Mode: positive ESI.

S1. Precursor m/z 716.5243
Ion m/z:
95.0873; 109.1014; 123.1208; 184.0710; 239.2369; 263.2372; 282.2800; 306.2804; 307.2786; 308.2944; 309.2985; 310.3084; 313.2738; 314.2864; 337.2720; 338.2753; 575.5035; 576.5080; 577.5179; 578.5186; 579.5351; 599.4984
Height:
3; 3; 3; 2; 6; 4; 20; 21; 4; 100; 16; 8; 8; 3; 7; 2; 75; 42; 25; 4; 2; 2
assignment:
-; -; -; -; C16H31O+; -; -; -; -; C20H38NO+; -; -; C19H37O3+; -; -; -; C37H67O4+; -; C37H69O4+; -; -; -
Identity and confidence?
PE 34:2, C39H74NO8P, [M+H]+; phosphatidylethanolamine by its class-specific fragments. Retention 9.6 min.

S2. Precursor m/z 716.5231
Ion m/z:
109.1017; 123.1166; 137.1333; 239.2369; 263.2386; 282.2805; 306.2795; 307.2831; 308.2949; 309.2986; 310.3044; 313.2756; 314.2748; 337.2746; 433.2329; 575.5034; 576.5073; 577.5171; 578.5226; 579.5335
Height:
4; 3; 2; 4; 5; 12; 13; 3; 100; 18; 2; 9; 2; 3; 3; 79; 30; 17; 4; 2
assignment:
-; -; -; C16H31O+; -; -; C20H36NO+; -; C20H38NO+; -; -; -; -; -; -; C37H67O4+; -; C37H69O4+; -; -
Best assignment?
phosphatidylethanolamine; PE 34:2; C39H74NO8P; [M+H]+. Retention 9.1 min.

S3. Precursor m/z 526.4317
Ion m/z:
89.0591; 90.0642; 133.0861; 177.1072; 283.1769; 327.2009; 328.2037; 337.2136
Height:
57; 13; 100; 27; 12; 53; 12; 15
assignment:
-; -; -; -; -; C14H31O8+; -; -
Best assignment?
Ion C27H60NO8+, likely [M+NH4]+ of C27H56O8; structure open. Likely class: Organooxygen compounds. Retention 8.2 min.
Candidates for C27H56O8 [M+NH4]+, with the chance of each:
- CCCCCCCCCCCCCOCCOCCOCCOCCOCCOCCOCCO (0.19)
- CCCCCCCCCCCC(C)OCCOCCOCCOCCOCCOCCOCCO (in silico) (0.10)
- something else (0.71)

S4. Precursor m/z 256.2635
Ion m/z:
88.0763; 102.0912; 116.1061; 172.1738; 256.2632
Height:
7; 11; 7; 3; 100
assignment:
C4H10NO+; C5H12NO+; C6H14NO+; -; C16H34NO+ (precursor)
Identity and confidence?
Ion C16H34NO+, likely [M+H]+ of C16H33NO; structure open. Likely class: Fatty Acyls. Retention 8.3 min.
Candidates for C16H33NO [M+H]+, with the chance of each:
- Palmitamide, CCCCCCCCCCCCCCCC(N)=O (0.10)
- N-methylpentadecanamide, CCCCCCCCCCCCCCC(=O)NC (0.06)
- something else (0.84)

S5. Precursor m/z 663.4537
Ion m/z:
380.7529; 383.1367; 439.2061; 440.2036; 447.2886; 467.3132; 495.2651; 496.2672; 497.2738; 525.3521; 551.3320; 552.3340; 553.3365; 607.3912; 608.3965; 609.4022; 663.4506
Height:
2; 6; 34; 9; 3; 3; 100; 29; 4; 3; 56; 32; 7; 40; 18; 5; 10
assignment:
-; -; -; -; -; -; C30H40O4P+; -; -; -; -; -; -; C38H56O4P+ (loss of C4H8); -; -; C42H64O4P+ (precursor)
Which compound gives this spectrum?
C42H63O4P, seen as [M+H]+. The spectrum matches Tris(2,4-di-tert-butylphenyl)phosphate, CC(C)(C)c1ccc(OP(=O)(Oc2ccc(C(C)(C)C)cc2C(C)(C)C)Oc2ccc(C(C)(C)C)cc2C(C)(C)C)c(C(C)(C)C)c1 (MSI level 2). Compound class: Organic phosphoric acids and derivatives. Retention 11.8 min.

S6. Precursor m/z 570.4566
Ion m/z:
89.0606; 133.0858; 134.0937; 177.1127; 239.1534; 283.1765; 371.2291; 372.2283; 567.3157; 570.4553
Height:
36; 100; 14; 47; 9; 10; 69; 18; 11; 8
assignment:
C4H9O2+; C6H13O3+; -; C8H17O4+; -; -; -; -; -; C29H64NO9+ (precursor)
Best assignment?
Ion C29H64NO9+, likely [M+NH4]+ of C29H60O9; structure open. Likely class: Organooxygen compounds. Retention 8.1 min.
Candidates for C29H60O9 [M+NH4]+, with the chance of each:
- CCCCCCCCCCCC(C)OCCOCCOCCOCCOCCOCCOCCOCCO (0.26)
- CCCCCCCCCCCCCOCCOCCOCCOCCOCCOCCOCCOCCO (0.14)
- CCCCCCCCCCC(CC)OCCOCCOCCOCCOCCOCCOCCOCCO (in silico) (0.04)
- CCCCCCC(CCCCCC)OCCOCCOCCOCCOCCOCCOCCOCCO (in silico) (0.03)
- something else (0.53)

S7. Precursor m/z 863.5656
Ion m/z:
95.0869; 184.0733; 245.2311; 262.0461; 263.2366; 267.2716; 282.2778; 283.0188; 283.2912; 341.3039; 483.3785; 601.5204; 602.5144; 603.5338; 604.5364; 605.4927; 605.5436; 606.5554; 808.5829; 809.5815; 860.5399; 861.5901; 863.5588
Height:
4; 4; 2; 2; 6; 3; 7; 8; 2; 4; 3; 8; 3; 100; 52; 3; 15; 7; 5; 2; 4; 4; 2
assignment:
-; -; -; -; C18H31O+; -; -; -; -; -; -; C39H69O4+; -; C39H71O4+; -; -; -; -; -; -; -; -; C45H84O13P+ (precursor)
Annotation?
Ion C45H84O13P+, likely [M+H]+ of C45H83O13P; structure open. Likely class: Glycerophospholipids. Retention 9.1 min.

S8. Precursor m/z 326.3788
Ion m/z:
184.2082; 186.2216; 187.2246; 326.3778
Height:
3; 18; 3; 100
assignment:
-; C12H28N+; -; C22H48N+ (precursor)
What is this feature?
Didecyl-dimethylammonium, CCCCCCCCCC[N+](C)(C)CCCCCCCCCC or a close isomer (C22H48N, [M]+). Likely class: Organonitrogen compounds. Retention 8.0 min.
Candidates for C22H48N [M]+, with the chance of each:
- Didecyl-dimethylammonium, CCCCCCCCCC[N+](C)(C)CCCCCCCCCC (0.96)
- something else (0.04)

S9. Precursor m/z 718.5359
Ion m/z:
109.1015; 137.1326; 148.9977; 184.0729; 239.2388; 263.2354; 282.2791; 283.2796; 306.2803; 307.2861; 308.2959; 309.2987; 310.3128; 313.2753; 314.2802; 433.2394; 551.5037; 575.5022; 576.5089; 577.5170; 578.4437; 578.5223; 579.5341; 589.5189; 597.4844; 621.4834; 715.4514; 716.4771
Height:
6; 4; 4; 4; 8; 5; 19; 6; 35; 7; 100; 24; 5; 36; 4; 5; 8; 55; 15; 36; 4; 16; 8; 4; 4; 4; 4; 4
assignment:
C8H13+; -; -; -; -; -; C18H36NO+; -; -; -; -; -; -; C22H35N+•; -; -; C35H67O4+; C37H67O4+; C37H68O4+•; C37H69O4+; -; -; C37H71O4+; C38H69O4+; C32H70O7P+; C34H70O7P+ (loss of C5H7NO); -; -
Identity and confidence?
[M+H]+ of PE 34:1, C39H76NO8P (rule-based lipid annotation). Retention 8.7 min.

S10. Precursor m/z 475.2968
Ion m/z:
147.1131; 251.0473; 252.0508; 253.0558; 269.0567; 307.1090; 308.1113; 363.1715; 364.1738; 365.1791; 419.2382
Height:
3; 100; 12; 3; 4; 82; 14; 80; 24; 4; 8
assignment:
-; C12H12O4P+; -; -; -; C16H20O4P+; -; C20H28O4P+; -; -; -
What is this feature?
Ion C28H44O4P+, likely [M+H]+ of C28H43O4P; structure open. Likely class: Organic phosphoric acids and derivatives. Retention 8.3 min.
Candidates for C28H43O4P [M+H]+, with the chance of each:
- bis(2,4-ditert-butylphenyl) hydrogen phosphate, CC(C)(C)c1ccc(OP(=O)(O)Oc2ccc(C(C)(C)C)cc2C(C)(C)C)c(C(C)(C)C)c1 (0.30)
- bis(2,6-ditert-butylphenyl) hydrogen phosphate, CC(C)(C)c1cccc(C(C)(C)C)c1OP(=O)(O)Oc1c(C(C)(C)C)cccc1C(C)(C)C (0.07)
- CC(C)(C)CC(C)(C)c1ccc(OP(=O)(O)Oc2ccc(C(C)(C)CC(C)(C)C)cc2)cc1 (0.04)
- bis(3,5-ditert-butylphenyl) hydrogen phosphate, CC(C)(C)c1cc(OP(=O)(O)Oc2cc(C(C)(C)C)cc(C(C)(C)C)c2)cc(C(C)(C)C)c1 (0.03)
- something else (0.56)

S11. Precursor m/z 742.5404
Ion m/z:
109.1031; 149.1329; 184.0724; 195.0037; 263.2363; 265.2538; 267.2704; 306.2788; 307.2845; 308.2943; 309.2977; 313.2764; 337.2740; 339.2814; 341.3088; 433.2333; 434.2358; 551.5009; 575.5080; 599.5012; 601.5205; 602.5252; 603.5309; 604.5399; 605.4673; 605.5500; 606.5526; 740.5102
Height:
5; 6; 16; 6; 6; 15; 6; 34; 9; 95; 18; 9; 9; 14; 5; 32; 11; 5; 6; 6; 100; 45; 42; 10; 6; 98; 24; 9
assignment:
-; C11H17+; -; -; C18H31O+; -; -; C20H36NO+; -; C20H38NO+; -; -; C21H37O3+; -; -; C21H38O7P+; -; -; -; C39H67O4+; C39H69O4+; -; -; -; C37H66O4P+; C39H73O4+; -; -
What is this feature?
Composition C41H77NO8P+; not identified further. Likely class: Glycerophospholipids. Retention 9.4 min.

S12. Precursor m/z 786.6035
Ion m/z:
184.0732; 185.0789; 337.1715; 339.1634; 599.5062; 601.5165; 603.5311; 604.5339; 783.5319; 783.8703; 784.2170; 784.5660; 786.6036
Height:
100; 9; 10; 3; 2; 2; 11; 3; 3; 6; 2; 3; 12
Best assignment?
PC 36:2, C44H84NO8P, [M+H]+; phosphatidylcholine by its class-specific fragments. Sum composition; the individual chains are not resolved. Retention 11.3 min.

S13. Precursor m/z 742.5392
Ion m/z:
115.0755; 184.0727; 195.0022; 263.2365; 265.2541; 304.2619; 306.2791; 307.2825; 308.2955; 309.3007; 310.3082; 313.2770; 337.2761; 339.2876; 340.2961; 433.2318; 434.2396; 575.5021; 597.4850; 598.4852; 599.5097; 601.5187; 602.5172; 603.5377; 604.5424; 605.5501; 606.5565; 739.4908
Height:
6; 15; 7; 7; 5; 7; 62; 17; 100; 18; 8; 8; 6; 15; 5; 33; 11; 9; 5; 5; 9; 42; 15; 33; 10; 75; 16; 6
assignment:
C6H11O2+; -; -; C18H31O+; -; -; C20H36NO+; -; C20H38NO+; -; -; -; -; -; -; -; -; C37H67O4+; C32H70O7P+; -; -; C39H69O4+; -; -; -; C39H73O4+; -; -
What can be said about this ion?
Composition C41H77NO8P+; not identified further. Likely class: Glycerophospholipids. Retention 10.0 min.

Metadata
Source given for the study: food metagenome
Acquired on: maXis
Sample: extract: ethanol-water; material: food; method: C18 reverse phase, positive ESI, maXis Impact HD
Dataset: GFOP - Food - Plate1-26;28
Keywords: Food, Global FoodOmics, GFOP, Beverage
Accession: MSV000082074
